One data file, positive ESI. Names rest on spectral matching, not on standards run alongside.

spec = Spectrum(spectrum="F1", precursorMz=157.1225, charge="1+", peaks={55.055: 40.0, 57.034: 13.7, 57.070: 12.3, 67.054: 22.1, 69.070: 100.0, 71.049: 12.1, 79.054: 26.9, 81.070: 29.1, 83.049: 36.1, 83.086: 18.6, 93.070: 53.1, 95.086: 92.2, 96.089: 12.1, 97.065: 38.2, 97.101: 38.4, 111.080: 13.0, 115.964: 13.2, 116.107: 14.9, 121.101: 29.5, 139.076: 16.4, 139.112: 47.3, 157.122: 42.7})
Likely formula C9H16O2 ([M+H]+, ion C9H17O2+). Class: Lactones. Estimated probability 0.93. Eluted at 0.1 min.
Peaks:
157.122 = precursor
139.112 = C9H15O+
121.101 = C9H13+
111.080 = C7H11O+
97.101 = C7H13+
97.065 = C6H9O+
95.086 = C7H11+
93.070 = C7H9+
83.086 = C6H11+
83.049 = C5H7O+
81.070 = C6H9+
79.054 = C6H7+
71.049 = C4H7O+
69.070 = C5H9+
67.054 = C5H7+
57.070 = C4H9+
57.034 = C3H5O+
55.055 = C4H7+
Chance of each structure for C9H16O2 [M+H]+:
Hept-trans-2-en-1-yl acetate, CCCCC=CCOC(C)=O: 0.07
hex-2-en-1-yl propanoate, CCCC=CCOC(=O)CC: 0.06
Delta-nonalactone, CCCCC1CCCC(=O)O1: 0.04
Allyl hexanoate, C=CCOC(=O)CCCCC: 0.03
other: 0.80

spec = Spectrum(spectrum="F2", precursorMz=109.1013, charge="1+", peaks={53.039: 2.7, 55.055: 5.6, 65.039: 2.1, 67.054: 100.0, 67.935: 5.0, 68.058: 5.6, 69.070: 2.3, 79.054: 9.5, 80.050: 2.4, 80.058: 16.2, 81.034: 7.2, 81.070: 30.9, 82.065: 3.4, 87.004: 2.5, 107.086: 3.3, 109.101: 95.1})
Ion formula C8H13+; adduct and structure open. Estimated probability 1.00. Eluted at 0.1 min.
Peaks:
109.101 = precursor
81.070 = C6H9+
79.054 = C6H7+
67.054 = C5H7+
55.055 = C4H7+

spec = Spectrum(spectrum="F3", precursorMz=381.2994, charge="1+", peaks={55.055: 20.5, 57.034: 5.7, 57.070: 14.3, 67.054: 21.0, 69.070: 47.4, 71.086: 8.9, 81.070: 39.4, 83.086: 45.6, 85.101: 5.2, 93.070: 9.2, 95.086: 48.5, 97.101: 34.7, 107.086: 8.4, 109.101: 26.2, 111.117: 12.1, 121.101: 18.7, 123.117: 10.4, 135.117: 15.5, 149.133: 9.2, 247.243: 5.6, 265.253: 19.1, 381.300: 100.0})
Ion formula C23H41O4+; adduct and structure open. Class: Glycerolipids. Estimated probability 1.00. Eluted at 0.1 min.
Peaks:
381.300 = precursor
265.253 = C18H33O+
247.243 = C18H31+
149.133 = C11H17+
135.117 = C10H15+
123.117 = C9H15+
121.101 = C9H13+
111.117 = C8H15+
109.101 = C8H13+
107.086 = C8H11+
97.101 = C7H13+
95.086 = C7H11+
93.070 = C7H9+
85.101 = C6H13+
83.086 = C6H11+
81.070 = C6H9+
71.086 = C5H11+
69.070 = C5H9+
67.054 = C5H7+
57.070 = C4H9+
57.034 = C3H5O+
55.055 = C4H7+

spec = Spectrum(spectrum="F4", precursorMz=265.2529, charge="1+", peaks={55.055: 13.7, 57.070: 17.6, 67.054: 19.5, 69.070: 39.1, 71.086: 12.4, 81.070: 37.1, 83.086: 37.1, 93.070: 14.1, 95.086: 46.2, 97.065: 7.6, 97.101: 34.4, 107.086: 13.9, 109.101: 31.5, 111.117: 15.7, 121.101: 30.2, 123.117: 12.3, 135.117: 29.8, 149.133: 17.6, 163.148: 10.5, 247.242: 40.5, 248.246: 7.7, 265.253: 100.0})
Ion formula C18H33O+; adduct and structure open. Class: Fatty Acyls. Estimated probability 1.00. Eluted at 0.1 min.
Peaks:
265.253 = precursor
247.242 = C18H31+
163.148 = C12H19+
149.133 = C11H17+
135.117 = C10H15+
123.117 = C9H15+
121.101 = C9H13+
111.117 = C8H15+
109.101 = C8H13+
107.086 = C8H11+
97.101 = C7H13+
97.065 = C6H9O+
95.086 = C7H11+
93.070 = C7H9+
83.086 = C6H11+
81.070 = C6H9+
71.086 = C5H11+
69.070 = C5H9+
67.054 = C5H7+
57.070 = C4H9+
55.055 = C4H7+

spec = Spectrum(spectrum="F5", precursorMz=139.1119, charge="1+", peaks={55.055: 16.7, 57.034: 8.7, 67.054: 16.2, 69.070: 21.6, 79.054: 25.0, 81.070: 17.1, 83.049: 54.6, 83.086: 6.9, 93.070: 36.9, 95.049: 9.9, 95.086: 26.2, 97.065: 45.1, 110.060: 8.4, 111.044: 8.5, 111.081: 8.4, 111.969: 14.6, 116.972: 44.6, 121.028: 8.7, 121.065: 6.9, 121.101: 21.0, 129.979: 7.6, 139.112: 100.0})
Ion formula C9H15O+; adduct and structure open. Estimated probability 1.00. Possibly an in-source product of F1. Eluted at 0.1 min.
Peaks:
139.112 = precursor
121.101 = C9H13+
111.081 = C7H11O+
97.065 = C6H9O+
95.086 = C7H11+
95.049 = C6H7O+
93.070 = C7H9+
83.086 = C6H11+
83.049 = C5H7O+
81.070 = C6H9+
79.054 = C6H7+
69.070 = C5H9+
67.054 = C5H7+
57.034 = C3H5O+
55.055 = C4H7+

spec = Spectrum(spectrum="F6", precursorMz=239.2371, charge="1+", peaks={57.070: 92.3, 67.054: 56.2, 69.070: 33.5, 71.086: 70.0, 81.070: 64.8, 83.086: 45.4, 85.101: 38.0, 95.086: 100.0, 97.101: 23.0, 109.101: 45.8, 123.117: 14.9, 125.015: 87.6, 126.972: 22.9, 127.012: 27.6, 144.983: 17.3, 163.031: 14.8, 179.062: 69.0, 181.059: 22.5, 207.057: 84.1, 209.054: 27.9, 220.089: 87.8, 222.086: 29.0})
Ion formula C16H31O+; adduct and structure open. Estimated probability 0.99. Eluted at 0.1 min.
Peaks:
123.117 = C9H15+
109.101 = C8H13+
97.101 = C7H13+
95.086 = C7H11+
85.101 = C6H13+
83.086 = C6H11+
81.070 = C6H9+
71.086 = C5H11+
69.070 = C5H9+
67.054 = C5H7+
57.070 = C4H9+
Chance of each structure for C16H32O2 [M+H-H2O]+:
Palmitic acid, CCCCCCCCCCCCCCCC(=O)O: 0.12
1-hydroxyhexadecan-4-one, CCCCCCCCCCCCC(=O)CCCO: 0.04
CCCCCCCCCCCC(=O)CCC(C)O (in silico): 0.04
1-hydroxyhexadecan-5-one, CCCCCCCCCCCC(=O)CCCCO: 0.03
other: 0.77

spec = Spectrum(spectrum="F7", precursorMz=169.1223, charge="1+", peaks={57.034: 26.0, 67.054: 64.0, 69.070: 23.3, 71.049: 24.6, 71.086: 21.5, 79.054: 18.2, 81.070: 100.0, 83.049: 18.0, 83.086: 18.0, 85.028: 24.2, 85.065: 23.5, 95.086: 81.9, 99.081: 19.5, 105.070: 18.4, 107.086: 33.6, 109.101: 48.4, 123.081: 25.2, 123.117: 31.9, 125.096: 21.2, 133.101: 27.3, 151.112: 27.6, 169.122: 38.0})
Ion formula C10H17O2+; adduct and structure open. Estimated probability 1.00. Eluted at 0.1 min.
Peaks:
169.122 = precursor
151.112 = C10H15O+
133.101 = C10H13+
125.096 = C8H13O+
123.117 = C9H15+
123.081 = C8H11O+
109.101 = C8H13+
107.086 = C8H11+
105.070 = C8H9+
99.081 = C6H11O+
95.086 = C7H11+
85.065 = C5H9O+
85.028 = C4H5O2+
83.086 = C6H11+
83.049 = C5H7O+
81.070 = C6H9+
79.054 = C6H7+
71.086 = C5H11+
71.049 = C4H7O+
69.070 = C5H9+
67.054 = C5H7+
57.034 = C3H5O+

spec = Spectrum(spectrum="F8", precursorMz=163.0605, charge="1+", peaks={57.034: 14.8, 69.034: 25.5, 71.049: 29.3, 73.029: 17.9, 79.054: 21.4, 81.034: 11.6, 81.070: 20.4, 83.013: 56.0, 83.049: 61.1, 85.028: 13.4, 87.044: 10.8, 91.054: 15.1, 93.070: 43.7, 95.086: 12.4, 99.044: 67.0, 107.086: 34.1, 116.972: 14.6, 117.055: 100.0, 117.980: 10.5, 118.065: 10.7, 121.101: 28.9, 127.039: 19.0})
Ion formula C6H11O5+; adduct and structure open. Estimated probability 1.00. Eluted at 0.1 min.
Peaks:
127.039 = C6H7O3+
117.055 = C5H9O3+
99.044 = C5H7O2+
87.044 = C4H7O2+
85.028 = C4H5O2+
83.049 = C5H7O+
83.013 = C4H3O2+
81.034 = C5H5O+
73.029 = C3H5O2+
71.049 = C4H7O+
69.034 = C4H5O+
57.034 = C3H5O+

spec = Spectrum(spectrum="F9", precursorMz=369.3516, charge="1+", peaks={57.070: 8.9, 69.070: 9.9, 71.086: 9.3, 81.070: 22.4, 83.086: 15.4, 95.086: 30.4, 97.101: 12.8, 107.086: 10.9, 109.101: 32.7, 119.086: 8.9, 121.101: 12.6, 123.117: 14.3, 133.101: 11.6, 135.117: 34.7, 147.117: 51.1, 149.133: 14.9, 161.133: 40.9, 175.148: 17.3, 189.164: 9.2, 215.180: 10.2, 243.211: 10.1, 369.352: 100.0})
Ion formula C27H45+; adduct and structure open. Class: Steroids and steroid derivatives. Estimated probability 1.00. Eluted at 0.1 min.
Peaks:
369.352 = precursor
243.211 = C18H27+
215.180 = C16H23+
189.164 = C14H21+
175.148 = C13H19+
161.133 = C12H17+
149.133 = C11H17+
147.117 = C11H15+
135.117 = C10H15+
133.101 = C10H13+
123.117 = C9H15+
121.101 = C9H13+
119.086 = C9H11+
109.101 = C8H13+
107.086 = C8H11+
97.101 = C7H13+
95.086 = C7H11+
83.086 = C6H11+
81.070 = C6H9+
71.086 = C5H11+
69.070 = C5H9+
57.070 = C4H9+

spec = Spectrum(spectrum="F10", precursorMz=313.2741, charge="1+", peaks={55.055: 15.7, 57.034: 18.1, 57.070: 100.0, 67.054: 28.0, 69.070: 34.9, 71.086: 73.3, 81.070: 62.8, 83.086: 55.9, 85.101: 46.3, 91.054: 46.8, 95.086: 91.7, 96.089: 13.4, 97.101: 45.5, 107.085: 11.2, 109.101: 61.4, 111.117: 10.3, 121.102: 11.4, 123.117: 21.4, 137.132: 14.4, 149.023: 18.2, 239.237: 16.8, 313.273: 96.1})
Ion formula C19H37O3+; adduct and structure open. Class: Glycerolipids. Estimated probability 1.00. Eluted at 0.1 min.
Peaks:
313.273 = precursor
239.237 = C16H31O+
137.132 = C10H17+
123.117 = C9H15+
121.102 = C9H13+
111.117 = C8H15+
109.101 = C8H13+
107.085 = C8H11+
97.101 = C7H13+
95.086 = C7H11+
91.054 = C7H7+
85.101 = C6H13+
83.086 = C6H11+
81.070 = C6H9+
71.086 = C5H11+
69.070 = C5H9+
67.054 = C5H7+
57.070 = C4H9+
57.034 = C3H5O+
55.055 = C4H7+

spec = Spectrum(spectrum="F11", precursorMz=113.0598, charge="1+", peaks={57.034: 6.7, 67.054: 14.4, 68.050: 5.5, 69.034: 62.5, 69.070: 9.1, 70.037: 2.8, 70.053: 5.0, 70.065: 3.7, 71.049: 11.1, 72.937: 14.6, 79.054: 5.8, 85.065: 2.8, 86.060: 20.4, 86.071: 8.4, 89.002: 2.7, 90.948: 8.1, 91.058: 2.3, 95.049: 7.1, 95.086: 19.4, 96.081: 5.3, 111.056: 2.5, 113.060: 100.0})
Ion formula C6H9O2+; adduct and structure open. Estimated probability 1.00. Eluted at 0.1 min.
Peaks:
113.060 = precursor
95.049 = C6H7O+
85.065 = C5H9O+
71.049 = C4H7O+
69.070 = C5H9+
69.034 = C4H5O+
67.054 = C5H7+
57.034 = C3H5O+
Chance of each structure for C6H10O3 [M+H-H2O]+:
(Hydroxyethyl)methacrylate, C=C(C)C(=O)OCCO: 0.14
other: 0.86

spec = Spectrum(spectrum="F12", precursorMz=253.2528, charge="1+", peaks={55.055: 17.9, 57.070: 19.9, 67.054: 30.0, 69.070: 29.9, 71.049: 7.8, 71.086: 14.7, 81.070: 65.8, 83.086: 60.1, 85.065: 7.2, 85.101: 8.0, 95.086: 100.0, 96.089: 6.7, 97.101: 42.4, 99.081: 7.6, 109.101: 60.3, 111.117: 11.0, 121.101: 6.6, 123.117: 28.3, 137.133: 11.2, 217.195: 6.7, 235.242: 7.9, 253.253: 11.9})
Ion formula C17H33O+; adduct and structure open. Estimated probability 1.00. Eluted at 0.2 min.
Peaks:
253.253 = precursor
235.242 = C17H31+
137.133 = C10H17+
123.117 = C9H15+
121.101 = C9H13+
111.117 = C8H15+
109.101 = C8H13+
99.081 = C6H11O+
97.101 = C7H13+
95.086 = C7H11+
85.101 = C6H13+
85.065 = C5H9O+
83.086 = C6H11+
81.070 = C6H9+
71.086 = C5H11+
71.049 = C4H7O+
69.070 = C5H9+
67.054 = C5H7+
57.070 = C4H9+
55.055 = C4H7+

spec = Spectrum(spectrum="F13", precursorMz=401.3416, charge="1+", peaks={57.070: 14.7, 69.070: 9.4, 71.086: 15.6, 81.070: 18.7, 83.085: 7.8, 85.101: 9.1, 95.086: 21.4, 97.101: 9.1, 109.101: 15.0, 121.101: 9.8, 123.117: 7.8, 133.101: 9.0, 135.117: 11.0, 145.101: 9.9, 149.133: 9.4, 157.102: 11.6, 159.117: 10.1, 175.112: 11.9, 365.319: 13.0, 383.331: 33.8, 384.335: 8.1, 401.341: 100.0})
Likely formula C27H44O2 ([M+H]+, ion C27H45O2+). Class: Steroids and steroid derivatives. Estimated probability 0.86. Eluted at 0.2 min.
Peaks:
401.341 = precursor
383.331 = C27H43O+
175.112 = C12H15O+
159.117 = C12H15+
157.102 = C12H13+
149.133 = C11H17+
145.101 = C11H13+
135.117 = C10H15+
133.101 = C10H13+
123.117 = C9H15+
121.101 = C9H13+
109.101 = C8H13+
97.101 = C7H13+
95.086 = C7H11+
85.101 = C6H13+
83.085 = C6H11+
81.070 = C6H9+
71.086 = C5H11+
69.070 = C5H9+
57.070 = C4H9+
Chance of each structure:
CC(C)CCCC(C)C1CCC2C3C=CC45OC4C(O)CCC5(C)C3CCC12C as [M+H]+: 0.09
7-Oxocholesterol, CC(C)CCCC(C)C1CCC2C3C(=O)C=C4CC(O)CCC4(C)C3CCC12C as [M+H]+: 0.07
CC(C)CCCC(C)C1CCC2C3C(=O)C4OC45CCCCC5(C)C3CCC12C as [M+H]+: 0.07
CC(C)CCCC(C)C1CCC2C3C(C=O)=C4CC(O)CCC4(C)C3CCC12C as [M+H]+: 0.06
cholestan-6-oxo-3,5-diol (LMST01010126), CC(C)CCCC(C)C1CCC2C3CC(=O)C4(O)CC(O)CCC4(C)C3CCC12C as [M+H-H2O]+: 0.06
other: 0.65

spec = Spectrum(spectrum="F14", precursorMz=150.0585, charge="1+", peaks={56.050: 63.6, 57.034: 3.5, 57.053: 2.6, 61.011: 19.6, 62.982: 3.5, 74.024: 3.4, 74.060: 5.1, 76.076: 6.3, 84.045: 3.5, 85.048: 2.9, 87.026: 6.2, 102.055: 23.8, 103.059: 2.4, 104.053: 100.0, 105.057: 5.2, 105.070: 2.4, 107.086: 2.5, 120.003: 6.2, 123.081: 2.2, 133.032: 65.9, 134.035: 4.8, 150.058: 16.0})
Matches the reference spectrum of Methionine. Formula C5H11NO2S, ion [M+H]+, structure CSCCC(N)C(=O)O. Class: Organic acids and derivatives / Carboxylic acids and derivatives. Eluted at 0.4 min.
Peaks:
150.058 = precursor
133.032 = C5H9O2S+
104.053 = C4H10NS+
102.055 = C4H8NO2+
87.026 = C4H7S+
84.045 = C4H6NO+
74.060 = C3H8NO+
74.024 = C2H4NO2+
61.011 = C2H5S+
56.050 = C3H6N+

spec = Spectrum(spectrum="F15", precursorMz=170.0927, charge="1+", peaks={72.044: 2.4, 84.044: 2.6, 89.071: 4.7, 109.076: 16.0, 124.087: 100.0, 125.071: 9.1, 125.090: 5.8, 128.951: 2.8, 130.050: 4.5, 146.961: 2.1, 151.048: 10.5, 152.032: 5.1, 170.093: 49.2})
Putatively 1-Methyl-L-histidine (C7H11N3O2, [M+H]+): Cn1cnc(CC(N)C(=O)O)c1 Ambiguous: 3-methylhistidine (Cn1cncc1CC(N)C(=O)O) fits too. Class: Organic acids and derivatives / Carboxylic acids and derivatives. Eluted at 0.4 min.
Peaks:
170.093 = precursor
125.071 = C6H9N2O+
124.087 = C6H10N3+
109.076 = C6H9N2+
89.071 = C3H9N2O+
72.044 = C3H6NO+

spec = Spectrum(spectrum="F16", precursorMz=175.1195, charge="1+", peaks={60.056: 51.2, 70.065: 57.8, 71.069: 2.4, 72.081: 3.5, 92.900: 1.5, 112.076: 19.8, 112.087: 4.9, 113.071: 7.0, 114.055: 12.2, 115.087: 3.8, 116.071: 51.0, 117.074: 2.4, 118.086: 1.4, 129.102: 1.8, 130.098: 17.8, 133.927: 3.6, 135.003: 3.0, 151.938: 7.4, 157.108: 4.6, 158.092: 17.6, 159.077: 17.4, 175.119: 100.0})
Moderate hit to Arginine, N=C(N)NCCCC(N)C(=O)O; C6H14N4O2 as [M+H]+. The formula is firmer than the structure. Belongs to Organic acids and derivatives / Carboxylic acids and derivatives. Eluted at 0.4 min.
Peaks:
175.119 = precursor
158.092 = C6H12N3O2+
157.108 = C6H13N4O+
130.098 = C5H12N3O+
116.071 = C5H10NO2+
115.087 = C5H11N2O+
113.071 = C5H9N2O+
112.087 = C5H10N3+
72.081 = C4H10N+
70.065 = C4H8N+

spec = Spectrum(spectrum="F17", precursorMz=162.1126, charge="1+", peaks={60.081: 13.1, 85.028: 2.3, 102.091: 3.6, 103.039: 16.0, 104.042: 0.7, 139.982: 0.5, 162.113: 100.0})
Ion formula C7H16NO3+; adduct and structure open. Estimated probability 1.00. Eluted at 0.4 min.
Peaks:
162.113 = precursor
103.039 = C4H7O3+
102.091 = C5H12NO+
85.028 = C4H5O2+
60.081 = C3H10N+

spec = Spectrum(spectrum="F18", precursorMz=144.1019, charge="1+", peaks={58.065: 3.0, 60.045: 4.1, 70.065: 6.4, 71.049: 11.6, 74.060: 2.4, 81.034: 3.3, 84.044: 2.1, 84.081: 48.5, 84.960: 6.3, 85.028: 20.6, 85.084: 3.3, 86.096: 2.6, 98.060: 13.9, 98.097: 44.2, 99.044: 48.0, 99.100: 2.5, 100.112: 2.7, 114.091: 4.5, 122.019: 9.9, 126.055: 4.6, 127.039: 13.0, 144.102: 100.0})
Ion formula C7H14NO2+; adduct and structure open. Estimated probability 0.99. Eluted at 0.4 min.
Peaks:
144.102 = precursor
114.091 = C6H12NO+
100.112 = C6H14N+
99.044 = C5H7O2+
98.097 = C6H12N+
98.060 = C5H8NO+
86.096 = C5H12N+
85.028 = C4H5O2+
84.081 = C5H10N+
84.044 = C4H6NO+
81.034 = C5H5O+
74.060 = C3H8NO+
71.049 = C4H7O+
70.065 = C4H8N+
60.045 = C2H6NO+
58.065 = C3H8N+

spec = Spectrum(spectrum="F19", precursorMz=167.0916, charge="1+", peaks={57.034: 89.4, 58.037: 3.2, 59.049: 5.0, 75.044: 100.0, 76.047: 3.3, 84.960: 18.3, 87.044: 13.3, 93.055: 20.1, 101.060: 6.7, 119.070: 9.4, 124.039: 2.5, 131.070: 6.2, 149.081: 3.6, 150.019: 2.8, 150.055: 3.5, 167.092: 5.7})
Ion formula C6H15O5+; adduct and structure open. Class: Glycerolipids. Estimated probability 1.00. Eluted at 0.4 min.
Peaks:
167.092 = precursor
131.070 = C6H11O3+
119.070 = C5H11O3+
101.060 = C5H9O2+
93.055 = C3H9O3+
87.044 = C4H7O2+
75.044 = C3H7O2+
59.049 = C3H7O+
57.034 = C3H5O+

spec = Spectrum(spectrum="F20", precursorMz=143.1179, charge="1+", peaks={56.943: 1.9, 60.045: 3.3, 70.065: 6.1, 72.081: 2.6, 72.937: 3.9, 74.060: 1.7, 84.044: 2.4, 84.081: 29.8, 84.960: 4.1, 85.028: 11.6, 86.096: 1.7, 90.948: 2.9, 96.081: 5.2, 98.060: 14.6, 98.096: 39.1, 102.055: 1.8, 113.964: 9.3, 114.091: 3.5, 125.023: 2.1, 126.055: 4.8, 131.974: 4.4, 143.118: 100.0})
Ion formula C7H15N2O+; adduct and structure open. Estimated probability 0.96. Eluted at 0.4 min.
Peaks:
143.118 = precursor
114.091 = C6H12NO+
98.096 = C6H12N+
98.060 = C5H8NO+
96.081 = C6H10N+
86.096 = C5H12N+
84.081 = C5H10N+
84.044 = C4H6NO+
74.060 = C3H8NO+
72.081 = C4H10N+
70.065 = C4H8N+
60.045 = C2H6NO+
Chance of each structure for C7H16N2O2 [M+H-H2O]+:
N-Methyllysine, CNCCCCC(N)C(=O)O: 0.22
other: 0.78

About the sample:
Species: Baboon
Acquired on: Q Exactive
Preparation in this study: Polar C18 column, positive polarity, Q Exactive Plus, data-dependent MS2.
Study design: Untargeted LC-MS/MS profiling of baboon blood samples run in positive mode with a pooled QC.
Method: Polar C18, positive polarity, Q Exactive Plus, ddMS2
Material: blood
Data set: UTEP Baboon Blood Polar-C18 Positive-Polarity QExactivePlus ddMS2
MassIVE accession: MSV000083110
